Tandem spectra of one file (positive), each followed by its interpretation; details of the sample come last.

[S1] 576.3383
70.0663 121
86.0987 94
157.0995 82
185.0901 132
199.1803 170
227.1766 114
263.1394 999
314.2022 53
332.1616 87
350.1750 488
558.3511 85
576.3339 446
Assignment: Ion C29H46N5O7+, likely [M+H]+ of C29H45N5O7; structure open. Likely class: Polypeptides. Eluted at 14.7 min.
Annotated peaks: m/z 576.3339 C29H46N5O7+ (precursor); m/z 332.1616 C17H22N3O4+; m/z 314.2022 C10H28N5O6+; m/z 263.1394 C14H19N2O3+; m/z 227.1766 C12H23N2O2+; m/z 199.1803 C11H23N2O+; m/z 185.0901 C6H11N5O2+•

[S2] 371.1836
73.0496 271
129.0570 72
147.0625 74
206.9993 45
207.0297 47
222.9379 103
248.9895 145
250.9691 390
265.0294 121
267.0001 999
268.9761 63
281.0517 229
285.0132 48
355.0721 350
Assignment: No confident match or formula. Eluted at 14.8 min.

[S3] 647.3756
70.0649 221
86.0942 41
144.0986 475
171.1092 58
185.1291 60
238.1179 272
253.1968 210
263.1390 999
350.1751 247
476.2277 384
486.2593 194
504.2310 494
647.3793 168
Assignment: Unassigned. Eluted at 15.7 min.

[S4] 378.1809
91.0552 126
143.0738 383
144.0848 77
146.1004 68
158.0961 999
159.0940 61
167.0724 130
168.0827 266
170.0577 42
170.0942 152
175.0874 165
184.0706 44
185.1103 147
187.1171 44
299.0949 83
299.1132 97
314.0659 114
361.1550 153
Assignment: Ion C22H24N3O3+, likely [M+H]+ of C22H23N3O3; structure open. Likely class: Carboxylic acids and derivatives. Eluted at 15.7 min.
Structure candidates for C22H23N3O3 [M+H]+, most likely first: CC1NC(C(=O)NC(Cc2ccccc2)C(=O)O)Cc2c1[nH]c1ccccc21 (in silico) 18%; something else 82%
Annotated peaks: m/z 361.1550 C22H21N2O3+ (loss of NH3); m/z 175.0874 C10H11N2O+; m/z 167.0724 C12H9N+•; m/z 158.0961 C11H12N+; m/z 143.0738 C10H9N+•; m/z 91.0552 C7H7+

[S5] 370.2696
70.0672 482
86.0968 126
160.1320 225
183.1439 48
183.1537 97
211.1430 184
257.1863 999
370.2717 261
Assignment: Ion C19H36N3O4+, likely [M+H]+ of C19H35N3O4; structure open. Eluted at 16.5 min.
Annotated peaks: m/z 370.2717 C19H36N3O4+ (precursor); m/z 257.1863 C13H25N2O3+; m/z 86.0968 C5H12N+

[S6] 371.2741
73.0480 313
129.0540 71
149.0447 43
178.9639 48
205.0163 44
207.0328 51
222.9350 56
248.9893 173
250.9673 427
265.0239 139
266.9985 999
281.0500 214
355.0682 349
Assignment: Not annotated. Eluted at 16.5 min.

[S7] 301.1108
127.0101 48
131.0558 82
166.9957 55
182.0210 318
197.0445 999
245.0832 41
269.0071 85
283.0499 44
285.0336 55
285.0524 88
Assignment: No confident match or formula. Eluted at 16.6 min.

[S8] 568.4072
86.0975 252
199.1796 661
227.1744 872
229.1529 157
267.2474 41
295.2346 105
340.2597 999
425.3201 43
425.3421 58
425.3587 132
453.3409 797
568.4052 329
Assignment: Ion C29H54N5O6+, likely [M+H]+ of C29H53N5O6; structure open. Likely class: Polypeptides. Eluted at 16.9 min.
Structure candidates for C29H53N5O6 [M+H]+, most likely first: CCC(C)C(N)C(=O)NC(CC(C)C)C(=O)NC(C(=O)NC(C(=O)N1CCCC1C(=O)O)C(C)CC)C(C)CC (in silico) 7%; CCC(C)C(NC(=O)C(CC(C)C)NC(=O)C(N)CC(C)C)C(=O)NC(CC(C)C)C(=O)N1CCCC1C(=O)O (in silico) 3%; something else 90%
Annotated peaks: m/z 568.4052 C29H54N5O6+ (precursor); m/z 340.2597 C18H34N3O3+; m/z 295.2346 C12H31N4O4+; m/z 86.0975 C5H12N+

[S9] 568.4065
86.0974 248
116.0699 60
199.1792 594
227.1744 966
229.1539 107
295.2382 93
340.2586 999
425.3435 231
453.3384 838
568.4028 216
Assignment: Ion C29H54N5O6+, likely [M+H]+ of C29H53N5O6; structure open. Eluted at 16.9 min.
Structure candidates for C29H53N5O6 [M+H]+, most likely first: CCC(C)C(N)C(=O)NC(CC(C)C)C(=O)NC(C(=O)NC(C(=O)N1CCCC1C(=O)O)C(C)CC)C(C)CC (in silico) 7%; CCC(C)C(NC(=O)C(CC(C)C)NC(=O)C(N)CC(C)C)C(=O)NC(CC(C)C)C(=O)N1CCCC1C(=O)O (in silico) 3%; something else 90%
Annotated peaks: m/z 568.4028 C29H54N5O6+ (precursor); m/z 340.2586 C18H34N3O3+; m/z 295.2382 C17H31N2O2+; m/z 86.0974 C5H12N+

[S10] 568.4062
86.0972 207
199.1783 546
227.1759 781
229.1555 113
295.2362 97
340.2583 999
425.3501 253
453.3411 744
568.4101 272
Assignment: Ion C29H54N5O6+, likely [M+H]+ of C29H53N5O6; structure open. Likely class: Polypeptides. Eluted at 16.9 min.
Structure candidates for C29H53N5O6 [M+H]+, most likely first: CCC(C)C(N)C(=O)NC(CC(C)C)C(=O)NC(C(=O)NC(C(=O)N1CCCC1C(=O)O)C(C)CC)C(C)CC (in silico) 7%; CCC(C)C(NC(=O)C(CC(C)C)NC(=O)C(N)CC(C)C)C(=O)NC(CC(C)C)C(=O)N1CCCC1C(=O)O (in silico) 3%; something else 90%
Annotated peaks: m/z 568.4101 C29H54N5O6+ (precursor); m/z 425.3501 C23H45N4O3+; m/z 340.2583 C18H34N3O3+; m/z 229.1555 C11H21N2O3+; m/z 227.1759 C12H23N2O2+; m/z 86.0972 C5H12N+

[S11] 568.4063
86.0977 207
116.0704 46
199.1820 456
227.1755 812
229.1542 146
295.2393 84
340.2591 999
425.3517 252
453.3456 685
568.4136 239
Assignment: Ion C29H54N5O6+, likely [M+H]+ of C29H53N5O6; structure open. Likely class: Polypeptides. Eluted at 16.9 min.
Structure candidates for C29H53N5O6 [M+H]+, most likely first: CCC(C)C(N)C(=O)NC(CC(C)C)C(=O)NC(C(=O)NC(C(=O)N1CCCC1C(=O)O)C(C)CC)C(C)CC (in silico) 7%; CCC(C)C(NC(=O)C(CC(C)C)NC(=O)C(N)CC(C)C)C(=O)NC(CC(C)C)C(=O)N1CCCC1C(=O)O (in silico) 3%; something else 90%
Annotated peaks: m/z 568.4136 C29H54N5O6+ (precursor); m/z 340.2591 C18H34N3O3+; m/z 295.2393 C17H31N2O2+; m/z 229.1542 C11H21N2O3+; m/z 227.1755 C12H23N2O2+; m/z 116.0704 C5H10NO2+

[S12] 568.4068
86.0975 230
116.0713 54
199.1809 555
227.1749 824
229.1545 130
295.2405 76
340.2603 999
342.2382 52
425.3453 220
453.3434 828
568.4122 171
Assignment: Ion C29H54N5O6+, likely [M+H]+ of C29H53N5O6; structure open. Eluted at 16.9 min.
Structure candidates for C29H53N5O6 [M+H]+, most likely first: CCC(C)C(N)C(=O)NC(CC(C)C)C(=O)NC(C(=O)NC(C(=O)N1CCCC1C(=O)O)C(C)CC)C(C)CC (in silico) 7%; CCC(C)C(NC(=O)C(CC(C)C)NC(=O)C(N)CC(C)C)C(=O)NC(CC(C)C)C(=O)N1CCCC1C(=O)O (in silico) 3%; something else 90%
Annotated peaks: m/z 568.4122 C29H54N5O6+ (precursor); m/z 453.3434 C24H45N4O4+; m/z 342.2382 C17H32N3O4+; m/z 340.2603 C18H34N3O3+; m/z 229.1545 C11H21N2O3+; m/z 227.1749 C12H23N2O2+; m/z 199.1809 C11H23N2O+; m/z 116.0713 C5H10NO2+; m/z 86.0975 C5H12N+

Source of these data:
Source given for the study: vinegar
Instrument: Agilent 5977B,  TripleTOF5600
Material: commercial vinegar
Title: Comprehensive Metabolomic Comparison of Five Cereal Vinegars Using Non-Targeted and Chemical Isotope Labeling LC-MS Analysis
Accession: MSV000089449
